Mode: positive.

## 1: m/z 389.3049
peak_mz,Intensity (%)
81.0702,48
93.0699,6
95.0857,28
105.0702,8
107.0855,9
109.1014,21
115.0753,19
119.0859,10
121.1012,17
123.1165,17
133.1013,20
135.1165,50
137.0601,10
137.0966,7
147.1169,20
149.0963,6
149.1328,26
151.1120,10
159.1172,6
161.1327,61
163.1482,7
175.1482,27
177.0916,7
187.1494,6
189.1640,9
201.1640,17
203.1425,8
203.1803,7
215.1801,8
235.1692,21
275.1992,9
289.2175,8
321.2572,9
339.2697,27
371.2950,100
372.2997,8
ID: The ion is C25H41O3+. (p = 1.00). Retention time: 6.0 min.
Fragment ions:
81.0702 C6H9+
93.0699 C7H9+
95.0857 C7H11+
105.0702 C8H9+
107.0855 C8H11+
109.1014 C8H13+
115.0753 C6H11O2+
119.0859 C9H11+
121.1012 C9H13+
123.1165 C9H15+
133.1013 C10H13+
135.1165 C10H15+
137.0601 C8H9O2+
137.0966 C9H13O+
147.1169 C11H15+
149.0963 C10H13O+
149.1328 C11H17+
151.1120 C10H15O+
159.1172 C12H15+
161.1327 C12H17+
163.1482 C12H19+
175.1482 C13H19+
177.0916 C11H13O2+
189.1640 C14H21+
201.1640 C15H21+
203.1425 C14H19O+
203.1803 C15H23+
215.1801 C16H23+
235.1692 C15H23O2+
289.2175 C19H29O2+
321.2572 C24H33+
339.2697 C24H35O+
371.2950 C25H39O2+

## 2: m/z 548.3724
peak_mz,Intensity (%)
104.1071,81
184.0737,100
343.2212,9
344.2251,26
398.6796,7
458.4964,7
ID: LPC 20:2, C28H54NO7P, [M+H]+; lysophosphatidylcholine by its class-specific fragments. Double-bond position and branching are not determined. Retention time: 6.6 min.
Fragment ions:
104.1071 C5H14NO+
184.0737 C5H15NO4P+

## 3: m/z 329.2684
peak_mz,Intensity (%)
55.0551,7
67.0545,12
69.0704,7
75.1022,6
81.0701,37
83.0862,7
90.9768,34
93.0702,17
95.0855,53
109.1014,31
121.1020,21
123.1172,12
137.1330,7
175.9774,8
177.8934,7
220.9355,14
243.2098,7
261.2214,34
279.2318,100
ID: The ion is C19H37O4+. (p = 1.00). Retention time: 6.2 min.
Fragment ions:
55.0551 C4H7+
67.0545 C5H7+
69.0704 C5H9+
81.0701 C6H9+
83.0862 C6H11+
93.0702 C7H9+
95.0855 C7H11+
109.1014 C8H13+
121.1020 C9H13+
123.1172 C9H15+
137.1330 C10H17+
261.2214 C18H29O+
279.2318 C18H31O2+

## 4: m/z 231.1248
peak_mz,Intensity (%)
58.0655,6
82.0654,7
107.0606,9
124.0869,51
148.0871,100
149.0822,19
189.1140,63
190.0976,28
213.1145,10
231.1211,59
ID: Ion C12H15N4O+, likely [M+H]+ of C12H14N4O; structure open. (p = 0.94). Retention time: 11.8 min.
Fragment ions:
58.0655 C3H8N+
82.0654 C5H8N+
107.0606 C6H7N2+
124.0869 C6H10N3+
148.0871 C8H10N3+
149.0822 C7H9N4+
189.1140 C10H13N4+
190.0976 C10H12N3O+
213.1145 C12H13N4+

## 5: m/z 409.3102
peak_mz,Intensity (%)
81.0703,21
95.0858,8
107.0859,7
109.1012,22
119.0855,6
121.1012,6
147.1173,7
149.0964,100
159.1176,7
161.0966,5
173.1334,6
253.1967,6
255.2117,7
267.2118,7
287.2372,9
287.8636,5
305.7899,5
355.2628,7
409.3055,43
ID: Tentative composition C28H41O2+. This ion alone may not settle the call. (p = 0.86). Retention time: 6.0 min.
Fragment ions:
81.0703 C6H9+
95.0858 C7H11+
107.0859 C8H11+
109.1012 C8H13+
119.0855 C9H11+
121.1012 C9H13+
147.1173 C11H15+
149.0964 C10H13O+
159.1176 C12H15+
161.0966 C11H13O+
173.1334 C13H17+
255.2117 C19H27+
267.2118 C20H27+
287.2372 C20H31O+
355.2628 C24H35O2+

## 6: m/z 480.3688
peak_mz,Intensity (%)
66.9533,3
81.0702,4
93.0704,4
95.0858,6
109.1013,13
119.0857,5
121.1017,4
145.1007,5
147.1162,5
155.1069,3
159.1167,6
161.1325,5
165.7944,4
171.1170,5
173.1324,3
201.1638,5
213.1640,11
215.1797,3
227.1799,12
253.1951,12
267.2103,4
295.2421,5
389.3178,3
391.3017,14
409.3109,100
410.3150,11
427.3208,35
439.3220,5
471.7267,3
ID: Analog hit: trihydroxycholestanoic acid | CC(CCCC(C)C1CCC2C3C(O)CC4CC(O)CCC4(C)C3CC(O)C12C)C(=O)O | [M+NH4]+ | delta +12.0000 | +C. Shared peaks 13, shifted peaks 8. That gives C28H46O5 ([M+NH4]+). Treat the relationship as a lead only. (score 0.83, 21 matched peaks). Retention time: 6.0 min.
Fragment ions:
81.0702 C6H9+
93.0704 C7H9+
95.0858 C7H11+
109.1013 C8H13+
119.0857 C9H11+
121.1017 C9H13+
145.1007 C11H13+
147.1162 C11H15+
159.1167 C12H15+
161.1325 C12H17+
171.1170 C13H15+
173.1324 C13H17+
201.1638 C15H21+
213.1640 C16H21+
215.1797 C16H23+
227.1799 C17H23+
253.1951 C19H25+
409.3109 C28H41O2+
427.3208 C28H43O3+

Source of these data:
Organism: Rattus norvegicus
MS platform: Q Exactive
Preparation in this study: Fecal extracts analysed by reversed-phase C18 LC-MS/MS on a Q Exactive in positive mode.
Material: feces
Treatment: control diet
Setting: chronic disruption of rhythms
Dataset: ONR Primary - Rat - fecal
